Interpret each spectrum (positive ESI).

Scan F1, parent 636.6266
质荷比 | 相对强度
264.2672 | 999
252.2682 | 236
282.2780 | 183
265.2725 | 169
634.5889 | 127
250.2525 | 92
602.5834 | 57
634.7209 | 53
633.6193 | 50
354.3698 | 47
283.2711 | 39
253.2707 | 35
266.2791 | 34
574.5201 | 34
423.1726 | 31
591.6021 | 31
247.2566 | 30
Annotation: Lipid: Cer 18:1;O2/23:0 (C41H81NO3, [M+H]+). Observed at 11.5 min.
Fragment ions: m/z 250.2525 C17H32N+ | m/z 252.2682 C17H34N+ | m/z 264.2672 C18H34N+ | m/z 282.2780 C18H36NO+ | m/z 602.5834 C40H76NO2+ (CH6O lost)

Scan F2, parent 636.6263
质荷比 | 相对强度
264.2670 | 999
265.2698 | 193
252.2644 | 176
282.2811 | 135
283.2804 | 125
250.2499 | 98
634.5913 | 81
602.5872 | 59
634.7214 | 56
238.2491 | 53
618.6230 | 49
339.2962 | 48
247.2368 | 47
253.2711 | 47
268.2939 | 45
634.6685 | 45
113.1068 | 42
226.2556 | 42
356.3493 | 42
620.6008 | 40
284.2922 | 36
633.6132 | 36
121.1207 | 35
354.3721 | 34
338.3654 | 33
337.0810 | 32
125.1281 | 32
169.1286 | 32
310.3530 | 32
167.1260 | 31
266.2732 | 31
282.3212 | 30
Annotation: Level 3: Cer 18:1;O2/23:0 | C41H81NO3 | [M+H]+. Observed at 11.4 min.
Fragment ions: m/z 264.2670 C18H34N+ | m/z 602.5872 C40H76NO2+ (CH6O lost) | m/z 620.6008 C40H78NO3+ (CH4 lost)

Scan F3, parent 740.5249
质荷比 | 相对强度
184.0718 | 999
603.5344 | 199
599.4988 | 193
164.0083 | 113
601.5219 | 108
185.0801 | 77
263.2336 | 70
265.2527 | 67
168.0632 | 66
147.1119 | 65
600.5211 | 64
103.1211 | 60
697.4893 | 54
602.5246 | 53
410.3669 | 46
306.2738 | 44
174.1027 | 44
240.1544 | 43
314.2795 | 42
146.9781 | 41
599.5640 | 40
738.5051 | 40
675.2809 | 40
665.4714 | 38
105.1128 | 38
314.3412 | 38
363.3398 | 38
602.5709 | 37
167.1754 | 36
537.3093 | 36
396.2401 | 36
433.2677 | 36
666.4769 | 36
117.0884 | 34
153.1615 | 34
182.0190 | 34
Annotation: The ion is C41H75NO8P+. Class: Glycerophospholipids. Observed at 7.6 min.
Fragment ions: m/z 185.0801 C9H13O4+ | m/z 265.2527 C18H33O+ | m/z 599.4988 C39H67O4+ (C2H8NO4P lost) | m/z 601.5219 C39H69O4+ (C2H6NO4P lost) | m/z 603.5344 C39H71O4+ (C2H4NO4P lost)

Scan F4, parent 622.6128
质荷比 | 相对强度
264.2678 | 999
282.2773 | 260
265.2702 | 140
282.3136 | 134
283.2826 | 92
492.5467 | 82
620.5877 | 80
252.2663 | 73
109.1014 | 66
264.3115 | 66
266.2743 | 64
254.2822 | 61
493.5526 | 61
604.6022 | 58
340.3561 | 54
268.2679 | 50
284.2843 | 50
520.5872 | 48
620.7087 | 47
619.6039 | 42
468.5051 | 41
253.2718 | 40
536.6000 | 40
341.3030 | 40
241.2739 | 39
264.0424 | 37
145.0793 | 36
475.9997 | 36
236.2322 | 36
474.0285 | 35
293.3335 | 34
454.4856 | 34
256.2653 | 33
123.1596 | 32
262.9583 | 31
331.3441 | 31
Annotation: Lipid: Cer 18:1;O2/22:0 (C40H79NO3, [M+H]+). Observed at 12.8 min.
Fragment ions: m/z 109.1014 C8H13+ | m/z 254.2822 C17H36N+ | m/z 264.2678 C18H34N+ | m/z 282.2773 C18H36NO+ | m/z 282.3136 C19H40N+ | m/z 340.3561 C22H46NO+ | m/z 492.5467 C34H70N+ (C6H10O3 lost) | m/z 604.6022 C40H78NO2+ (H2O lost)

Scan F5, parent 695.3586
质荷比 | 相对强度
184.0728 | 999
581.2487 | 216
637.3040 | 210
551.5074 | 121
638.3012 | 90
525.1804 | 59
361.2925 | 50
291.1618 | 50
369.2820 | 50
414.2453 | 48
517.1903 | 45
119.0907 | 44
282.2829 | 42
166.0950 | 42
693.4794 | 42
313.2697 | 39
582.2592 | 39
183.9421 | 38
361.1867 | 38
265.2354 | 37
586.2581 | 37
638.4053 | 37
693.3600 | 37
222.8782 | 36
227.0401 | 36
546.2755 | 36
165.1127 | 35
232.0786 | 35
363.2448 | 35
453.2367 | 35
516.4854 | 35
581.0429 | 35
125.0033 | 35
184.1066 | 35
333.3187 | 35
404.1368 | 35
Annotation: Best formula C37H43FN10O3 as [M+H]+; not identified further. Observed at 7.6 min.
Fragment ions: m/z 414.2453 C25H33FNO3+ | m/z 525.1804 C27H22FN8O3+ (C10H22N2 lost) | m/z 581.2487 C30H30FN10O2+ (C7H14O lost) | m/z 637.3040 C35H38FN8O3+ (C2H6N2 lost) | m/z 638.3012 C34H37FN9O3+ (C3H7N lost)

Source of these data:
Source given for the study: Pseudomonas aeruginosa group
Mass spectrometer: maXis
Material: sputum culture in artificial CF medium
Setting: pH 5
Title: WinCF pH Experiments
Accession: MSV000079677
